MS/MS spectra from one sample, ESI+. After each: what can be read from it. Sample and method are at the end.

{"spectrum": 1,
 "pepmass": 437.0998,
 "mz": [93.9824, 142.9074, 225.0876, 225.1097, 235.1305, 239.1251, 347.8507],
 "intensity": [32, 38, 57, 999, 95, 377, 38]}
No annotation. Retention time: 510 s.

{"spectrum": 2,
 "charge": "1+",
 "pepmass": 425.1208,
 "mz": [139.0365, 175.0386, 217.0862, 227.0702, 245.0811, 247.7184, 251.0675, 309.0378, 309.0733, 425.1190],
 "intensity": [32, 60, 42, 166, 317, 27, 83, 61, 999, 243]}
Main product ions: 309.0733 C16H14NaO5+, 245.0811 C14H13O4+, 227.0702 C14H11O3+. Ion C21H22NaO8+, likely [M+Na]+ of C21H22O8; structure open. Retention time: 509 s.
Possible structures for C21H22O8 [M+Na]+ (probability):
- CC(=O)OC1C(OC(=O)C2(C)OC2C)c2c(ccc3ccc(=O)oc23)OC1(C)C, p=45%
- 3'-Epoxyangeloyloxy-4'-acetoxy-3',4'-dihydroseselin, CC(=O)OC1c2c(ccc3ccc(=O)oc23)OC(C)(C)C1OC(=O)C1(C)OC1C, p=4%
- not listed, p=51%

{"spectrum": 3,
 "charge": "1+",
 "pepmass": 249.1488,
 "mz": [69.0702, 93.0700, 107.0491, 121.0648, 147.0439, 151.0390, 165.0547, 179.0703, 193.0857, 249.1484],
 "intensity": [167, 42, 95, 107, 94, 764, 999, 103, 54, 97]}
Fragments: 165.0547 C9H9O3+, 151.0390 C8H7O3+. The ion is C15H21O3+. Retention time: 487 s.

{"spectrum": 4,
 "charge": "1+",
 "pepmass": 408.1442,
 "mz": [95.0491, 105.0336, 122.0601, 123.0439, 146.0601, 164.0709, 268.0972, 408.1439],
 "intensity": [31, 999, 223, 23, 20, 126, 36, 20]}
Peaks explained: 164.0709 C9H10NO2+, 122.0601 C7H8NO+, 105.0336 C7H5O+. Ion formula probably C23H22NO6+. Retention time: 533 s.

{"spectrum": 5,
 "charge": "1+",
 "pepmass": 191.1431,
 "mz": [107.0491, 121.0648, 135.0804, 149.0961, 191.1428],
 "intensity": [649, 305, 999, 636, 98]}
Fragments: 149.0961 C10H13O+, 135.0804 C9H11O+, 107.0491 C7H7O+. The ion is C13H19O+. Retention time: 488 s.

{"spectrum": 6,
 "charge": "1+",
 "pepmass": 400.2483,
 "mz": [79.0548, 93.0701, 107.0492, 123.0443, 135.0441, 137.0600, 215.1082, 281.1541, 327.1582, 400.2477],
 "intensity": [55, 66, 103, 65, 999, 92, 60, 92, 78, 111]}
Fragment formulas: 281.1541 C19H21O2+, 137.0600 C8H9O2+, 135.0441 C8H7O2+, 107.0492 C7H7O+. The ion is C24H34NO4+. Likely class: Benzodioxoles. Retention time: 534 s.

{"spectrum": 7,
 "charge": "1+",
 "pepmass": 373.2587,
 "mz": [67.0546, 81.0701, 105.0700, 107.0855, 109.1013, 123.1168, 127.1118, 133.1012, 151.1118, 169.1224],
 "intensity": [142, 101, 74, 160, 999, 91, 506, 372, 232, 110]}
The ion is C20H37O6+. Retention time: 519 s.
Possible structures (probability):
- verbalactone, CCCCCC1CC(O)CC(=O)OC(CCCCC)CC(O)CC(=O)O1 as [M+H]+, p=9%
- 4-Hydroxy-10-methyl-2-oxecanone, CC1CCCCCC(O)CC(=O)O1 as [2M+H]+, p=4%
- 4-hydroxy-6-(3-methylbutyl)oxan-2-one, CC(C)CCC1CC(O)CC(=O)O1 as [2M+H]+, p=4%
- 4-hydroxy-6-pentyloxan-2-one, CCCCCC1CC(O)CC(=O)O1 as [2M+H]+, p=3%
- not listed, p=80%

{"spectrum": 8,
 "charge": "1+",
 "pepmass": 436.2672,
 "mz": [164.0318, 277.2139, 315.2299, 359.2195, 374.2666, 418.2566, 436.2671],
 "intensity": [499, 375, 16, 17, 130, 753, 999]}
Fragment formulas: 418.2566 C22H37NNaO5+, 374.2666 C21H37NNaO3+, 277.2139 C16H30NaO2+, 164.0318 C6H7NNaO3+. Ion C22H39NNaO6+, likely [M+Na]+ of C22H39NO6; structure open. Retention time: 524 s.
Possible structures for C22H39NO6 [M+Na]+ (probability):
- CCCCCCC(O)CCCCCCC=CC(O)C1OC(=O)C(NC(C)=O)C1O, p=42%
- not listed, p=58%

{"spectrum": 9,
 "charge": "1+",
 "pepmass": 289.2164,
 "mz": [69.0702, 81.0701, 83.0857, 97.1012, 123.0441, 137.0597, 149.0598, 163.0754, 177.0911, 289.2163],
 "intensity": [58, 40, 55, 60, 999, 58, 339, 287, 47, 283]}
The ion is C19H29O2+. Retention time: 540 s.

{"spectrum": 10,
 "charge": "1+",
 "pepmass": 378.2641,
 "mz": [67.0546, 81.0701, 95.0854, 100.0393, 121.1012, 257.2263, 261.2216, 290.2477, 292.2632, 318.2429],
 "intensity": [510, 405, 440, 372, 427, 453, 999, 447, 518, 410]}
The ion is C22H36NO4+. Retention time: 524 s.

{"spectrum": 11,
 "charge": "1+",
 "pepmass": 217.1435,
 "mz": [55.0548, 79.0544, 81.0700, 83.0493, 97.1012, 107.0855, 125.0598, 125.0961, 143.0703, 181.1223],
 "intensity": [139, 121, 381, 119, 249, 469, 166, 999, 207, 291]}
The ion is C11H21O4+. Retention time: 516 s.

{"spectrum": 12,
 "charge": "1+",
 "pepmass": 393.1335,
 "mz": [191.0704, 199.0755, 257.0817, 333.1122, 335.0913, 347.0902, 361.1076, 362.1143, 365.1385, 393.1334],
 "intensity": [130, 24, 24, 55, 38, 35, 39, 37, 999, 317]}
The ion is C23H21O6+. Retention time: 545 s.

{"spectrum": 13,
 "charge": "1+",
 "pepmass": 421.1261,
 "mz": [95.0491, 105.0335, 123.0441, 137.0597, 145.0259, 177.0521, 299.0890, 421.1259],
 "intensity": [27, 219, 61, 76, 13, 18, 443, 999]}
Ion C22H22NaO7+, likely [M+Na]+ of C22H22O7; structure open. Likely class: Benzene and substituted derivatives. Retention time: 509 s.
Possible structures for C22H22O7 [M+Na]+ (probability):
- COC1C=C(COC(=O)c2ccccc2)C(O)C(OC(=O)c2ccccc2)C1O, p=20%
- COC1C=CC(OC(=O)c2ccccc2)C(O)C1(O)COC(=O)c1ccccc1, p=5%
- COC1C(OC(=O)c2ccccc2)C=CC(O)C1(O)COC(=O)c1ccccc1, p=4%
- not listed, p=71%

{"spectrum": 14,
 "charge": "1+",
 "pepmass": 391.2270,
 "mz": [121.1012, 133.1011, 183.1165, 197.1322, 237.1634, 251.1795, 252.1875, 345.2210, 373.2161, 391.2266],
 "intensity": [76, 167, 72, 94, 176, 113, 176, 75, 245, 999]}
The ion is C26H31O3+. Retention time: 510 s.

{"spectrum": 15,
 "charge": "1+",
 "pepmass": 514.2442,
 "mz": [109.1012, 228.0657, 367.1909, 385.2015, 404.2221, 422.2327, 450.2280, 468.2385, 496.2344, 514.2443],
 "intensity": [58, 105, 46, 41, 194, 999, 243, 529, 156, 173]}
Ion C28H36NO8+, likely [M+H]+ of C28H35NO8; structure open. Likely class: Carboxylic acids and derivatives. Retention time: 495 s.
Possible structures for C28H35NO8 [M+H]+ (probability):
- CC(C)=CCCC1(C)Oc2cc3c(c4c2C2C(O4)C(C)(O)CCC21)CN(C(CCC(=O)O)C(=O)O)C3=O, p=28%
- CC1CCC2C(C)(C)C(=O)CCC2(C)C12Cc1c(O)cc3c(c1O2)CN(C(CCC(=O)O)C(=O)O)C3=O, p=6%
- not listed, p=66%

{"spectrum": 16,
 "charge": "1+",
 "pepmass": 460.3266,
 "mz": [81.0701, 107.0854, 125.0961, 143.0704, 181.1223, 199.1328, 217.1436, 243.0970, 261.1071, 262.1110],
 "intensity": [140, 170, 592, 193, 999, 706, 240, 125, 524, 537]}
Fragment formulas: 217.1436 C11H21O4+, 199.1328 C11H19O3+, 181.1223 C11H17O2+, 125.0961 C8H13O+. Ion C24H46NO7+, likely [M+NH4]+ of C24H42O7; structure open. Retention time: 514 s.
Possible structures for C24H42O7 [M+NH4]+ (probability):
- ethyl homononactyl homononactate, CCOC(=O)C(C)C1CCC(CC(CC)OC(=O)C(C)C2CCC(CC(O)CC)O2)O1, p=41%
- not listed, p=59%

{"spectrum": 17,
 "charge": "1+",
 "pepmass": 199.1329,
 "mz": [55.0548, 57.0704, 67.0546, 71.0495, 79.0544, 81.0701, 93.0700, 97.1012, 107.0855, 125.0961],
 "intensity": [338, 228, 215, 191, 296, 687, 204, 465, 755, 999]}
The ion is C11H19O3+. Possibly an in-source product of scan 16. Retention time: 512 s.

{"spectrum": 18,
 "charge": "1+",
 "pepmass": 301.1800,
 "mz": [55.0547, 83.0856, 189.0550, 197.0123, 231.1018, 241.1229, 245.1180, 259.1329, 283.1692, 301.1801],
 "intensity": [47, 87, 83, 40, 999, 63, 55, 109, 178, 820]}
The ion is C19H25O3+. Retention time: 535 s.

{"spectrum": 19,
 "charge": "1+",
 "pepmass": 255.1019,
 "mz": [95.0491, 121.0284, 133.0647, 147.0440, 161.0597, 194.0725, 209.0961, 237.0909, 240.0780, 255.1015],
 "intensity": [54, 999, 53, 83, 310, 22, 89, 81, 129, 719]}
Fragments: 209.0961 C15H13O+, 161.0597 C10H9O2+, 121.0284 C7H5O2+. Ion C16H15O3+, likely [M+H]+ of C16H14O3; structure open. Retention time: 544 s.
Possible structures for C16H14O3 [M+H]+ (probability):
- 2'-Hydroxy-4-methoxychalcone, COc1ccc(C=CC(=O)c2ccccc2O)cc1, p=11%
- 1-(4-hydroxyphenyl)-3-(4-methoxyphenyl)prop-2-en-1-one, COc1ccc(C=CC(=O)c2ccc(O)cc2)cc1, p=5%
- not listed, p=84%

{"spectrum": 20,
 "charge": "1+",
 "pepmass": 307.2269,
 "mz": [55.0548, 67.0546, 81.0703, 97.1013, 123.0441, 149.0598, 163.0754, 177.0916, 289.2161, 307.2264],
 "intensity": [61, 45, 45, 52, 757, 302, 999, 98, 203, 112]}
The ion is C19H31O3+. Retention time: 540 s.

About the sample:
MS platform: Q Exactive
Preparation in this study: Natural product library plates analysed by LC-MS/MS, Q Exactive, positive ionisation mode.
Method: Q Exactive, positive mode
Material: natural product library plate
Study: NIH NPAC ACONN Natural Products - Q-Exactive - Positive
Tags: Natural Products
